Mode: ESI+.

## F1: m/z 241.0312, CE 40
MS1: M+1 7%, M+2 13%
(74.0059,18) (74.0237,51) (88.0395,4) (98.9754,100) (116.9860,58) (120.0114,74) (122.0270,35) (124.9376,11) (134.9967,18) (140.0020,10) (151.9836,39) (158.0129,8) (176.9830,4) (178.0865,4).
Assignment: Cystine, NC(CSSCC(N)C(=O)O)C(=O)O; C6H12N2O4S2, [M+H]+. No standard was run. Likely class: Carboxylic acids and derivatives. It comes off at 785 s.
Ranked candidates for C6H12N2O4S2 [M+H]+: Cystine, NC(CSSCC(N)C(=O)O)C(=O)O, p=0.95; not listed, p=0.05
Fragment ions: 151.9836 C3H6NO2S2+ (loss of C3H7NO2); 140.0020 C2H6NO4S+; 122.0270 C3H8NO2S+; 120.0114 C3H6NO2S+; 98.9754 H3O4S+; 74.0237 C2H4NO2+; 74.0059 C2H4NS+

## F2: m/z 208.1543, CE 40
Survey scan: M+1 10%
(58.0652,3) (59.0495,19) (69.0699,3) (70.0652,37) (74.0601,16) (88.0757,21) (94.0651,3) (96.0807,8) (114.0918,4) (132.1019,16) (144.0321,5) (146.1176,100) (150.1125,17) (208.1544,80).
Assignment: Composition C9H22NO4+; not identified further. It comes off at 312 s.
Ranked candidates for C9H22NO4 [M]+: tris(2-hydroxyethyl)-(2-hydroxypropyl)azanium, CC(O)C[N+](CCO)(CCO)CCO, p=0.19; not listed, p=0.81
Fragment ions: 208.1544 C9H22NO4+ (precursor); 150.1125 C6H16NO3+ (loss of C3H6O); 146.1176 C7H16NO2+ (loss of C2H6O2); 132.1019 C6H14NO2+ (loss of C3H8O2); 114.0918 C6H12NO+ (loss of C3H10O3); 96.0807 C6H10N+; 88.0757 C4H10NO+; 74.0601 C3H8NO+; 70.0652 C4H8N+; 59.0495 C3H7O+

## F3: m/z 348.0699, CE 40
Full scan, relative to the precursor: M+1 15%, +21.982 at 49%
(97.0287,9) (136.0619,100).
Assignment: [M+H]+ of C10H14N5O7P: 3'-AMP, Nc1ncnc2c1ncn2C1OC(CO)C(OP(=O)(O)O)C1O, or an isomer much like it. It comes off at 717 s.
Ranked candidates for C10H14N5O7P [M+H]+: 2'-Adenylic acid, Nc1ncnc2c1ncn2C1OC(CO)C(O)C1OP(=O)(O)O, p=0.30; 3'-AMP, Nc1ncnc2c1ncn2C1OC(CO)C(OP(=O)(O)O)C1O, p=0.22; adenosine 5'-monophosphate, Nc1ncnc2c1ncn2C1OC(COP(=O)(O)O)C(O)C1O, p=0.03; not listed, p=0.45
Fragment ions: 136.0619 C5H6N5+; 97.0287 C5H5O2+

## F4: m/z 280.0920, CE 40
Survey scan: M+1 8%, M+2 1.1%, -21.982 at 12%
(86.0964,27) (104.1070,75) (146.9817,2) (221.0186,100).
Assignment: Glycero-3-phosphocholine, C[N+](C)(C)CCOP(=O)([O-])OCC(O)CO; C8H20NO6P, [M+Na]+. No standard was run. It comes off at 628 s.
Ranked candidates for C8H20NO6P [M+Na]+: Glycero-3-phosphocholine, C[N+](C)(C)CCOP(=O)([O-])OCC(O)CO, p=0.98; not listed, p=0.02
Fragment ions: 221.0186 C5H11NaO6P+ from *CCOP(=O)([O-])OCC(O)CO; 104.1070 C5H14NO+ choline; 86.0964 C5H12N+

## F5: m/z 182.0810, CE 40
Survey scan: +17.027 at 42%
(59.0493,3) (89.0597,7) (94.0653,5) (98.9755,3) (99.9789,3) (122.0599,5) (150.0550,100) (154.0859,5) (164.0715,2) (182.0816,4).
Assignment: C9H12NO3+; most likely C9H11NO3 as [M+H]+. No structure assigned. It comes off at 252 s.
Fragment ions: 182.0816 C9H12NO3+ (precursor); 154.0859 C8H12NO2+ (loss of CO); 150.0550 C8H8NO2+ (loss of CH4O); 122.0599 C7H8NO+ (loss of C2H4O2); 94.0653 C6H8N+ (loss of C3H4O3); 89.0597 C4H9O2+ (loss of C5H3NO)

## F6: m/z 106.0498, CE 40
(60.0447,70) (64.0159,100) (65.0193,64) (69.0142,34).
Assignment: Composition C3H8NO3+; not identified further. It comes off at 640 s.
Fragment ions: 60.0447 C2H6NO+ (loss of CH2O2)

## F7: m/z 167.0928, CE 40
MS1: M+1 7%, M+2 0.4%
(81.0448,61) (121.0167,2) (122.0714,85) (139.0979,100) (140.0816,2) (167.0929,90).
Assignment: Composition C7H11N4O+; not identified further. It comes off at 353 s.
Fragment ions: 167.0929 C7H11N4O+ (precursor); 139.0979 C6H11N4+ (loss of CO); 122.0714 C6H8N3+ (loss of CH3NO); 81.0448 C4H5N2+ (loss of C3H6N2O)

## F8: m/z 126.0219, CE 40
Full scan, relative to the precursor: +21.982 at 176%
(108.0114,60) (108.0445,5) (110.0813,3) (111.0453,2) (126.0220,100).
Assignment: Taurine, NCCS(=O)(=O)O; C2H7NO3S, [M+H]+. No standard was run. It comes off at 539 s.
Ranked candidates for C2H7NO3S [M+H]+: Taurine, NCCS(=O)(=O)O, p=0.92; not listed, p=0.08
Fragment ions: 126.0220 C2H8NO3S+ (precursor); 108.0114 C2H6NO2S+ (loss of H2O)

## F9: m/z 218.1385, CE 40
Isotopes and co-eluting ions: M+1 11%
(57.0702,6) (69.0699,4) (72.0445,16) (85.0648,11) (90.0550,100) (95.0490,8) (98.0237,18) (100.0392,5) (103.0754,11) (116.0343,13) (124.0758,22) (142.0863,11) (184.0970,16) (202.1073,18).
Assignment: Composition C10H20NO4+; not identified further. It comes off at 477 s.
Fragment ions: 202.1073 C9H16NO4+ (loss of CH4); 184.0970 C9H14NO3+ (loss of CH6O); 142.0863 C7H12NO2+ (loss of C3H8O2); 124.0758 C7H10NO+ (loss of C3H10O3); 116.0343 C4H6NO3+; 103.0754 C5H11O2+; 100.0392 C4H6NO2+; 98.0237 C4H4NO2+; 95.0490 C6H7O+; 90.0550 C3H8NO2+; 85.0648 C5H9O+; 72.0445 C3H6NO+; 69.0699 C5H9+; 57.0702 C4H9+

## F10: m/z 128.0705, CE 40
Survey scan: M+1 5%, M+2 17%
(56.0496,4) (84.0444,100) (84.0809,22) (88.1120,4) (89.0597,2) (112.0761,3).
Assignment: Composition C6H10NO2+; not identified further. It comes off at 457 s.
Fragment ions: 84.0809 C5H10N+ (loss of CO2); 84.0444 C4H6NO+ (loss of C2H4O)

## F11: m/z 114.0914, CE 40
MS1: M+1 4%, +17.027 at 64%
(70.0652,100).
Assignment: Composition C6H12NO+; not identified further. This ion alone may not settle the call. It comes off at 237 s.
Fragment ions: 70.0652 C4H8N+ (loss of C2H4O)

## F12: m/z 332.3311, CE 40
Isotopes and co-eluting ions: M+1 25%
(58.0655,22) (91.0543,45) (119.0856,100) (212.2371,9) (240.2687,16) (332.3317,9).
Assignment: Ion formula probably C23H42N+. It comes off at 229 s.
Fragment ions: 332.3317 C23H42N+ (precursor); 240.2687 C16H34N+ (loss of C7H8); 212.2371 C14H30N+; 119.0856 C9H11+; 91.0543 C7H7+; 58.0655 C3H8N+

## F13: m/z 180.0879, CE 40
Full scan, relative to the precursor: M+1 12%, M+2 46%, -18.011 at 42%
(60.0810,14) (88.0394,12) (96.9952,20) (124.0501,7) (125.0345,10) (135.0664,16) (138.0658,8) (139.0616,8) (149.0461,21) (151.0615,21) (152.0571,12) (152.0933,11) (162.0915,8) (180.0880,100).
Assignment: Composition C7H10N5O+; not identified further. It comes off at 758 s.
Fragment ions: 180.0880 C7H10N5O+ (precursor); 152.0933 C6H10N5+ (loss of CO); 152.0571 C5H6N5O+ (loss of C2H4); 151.0615 C6H7N4O+ (loss of CH3N); 149.0461 C6H5N4O+ (loss of CH5N); 139.0616 C5H7N4O+ (loss of C2H3N); 138.0658 C6H8N3O+ (loss of CH2N2); 135.0664 C6H7N4+ (loss of CH3NO); 124.0501 C5H6N3O+ (loss of C2H4N2)

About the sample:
Sample origin: Mus musculus
Acquired on: Thermo Q Exactive Plus Orbitrap
Study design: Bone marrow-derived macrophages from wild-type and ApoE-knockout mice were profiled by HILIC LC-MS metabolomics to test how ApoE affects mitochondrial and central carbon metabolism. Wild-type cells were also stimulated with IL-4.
Genotype: wild type
Material: bone marrow-derived macrophages
Treatment: untreated
Sample: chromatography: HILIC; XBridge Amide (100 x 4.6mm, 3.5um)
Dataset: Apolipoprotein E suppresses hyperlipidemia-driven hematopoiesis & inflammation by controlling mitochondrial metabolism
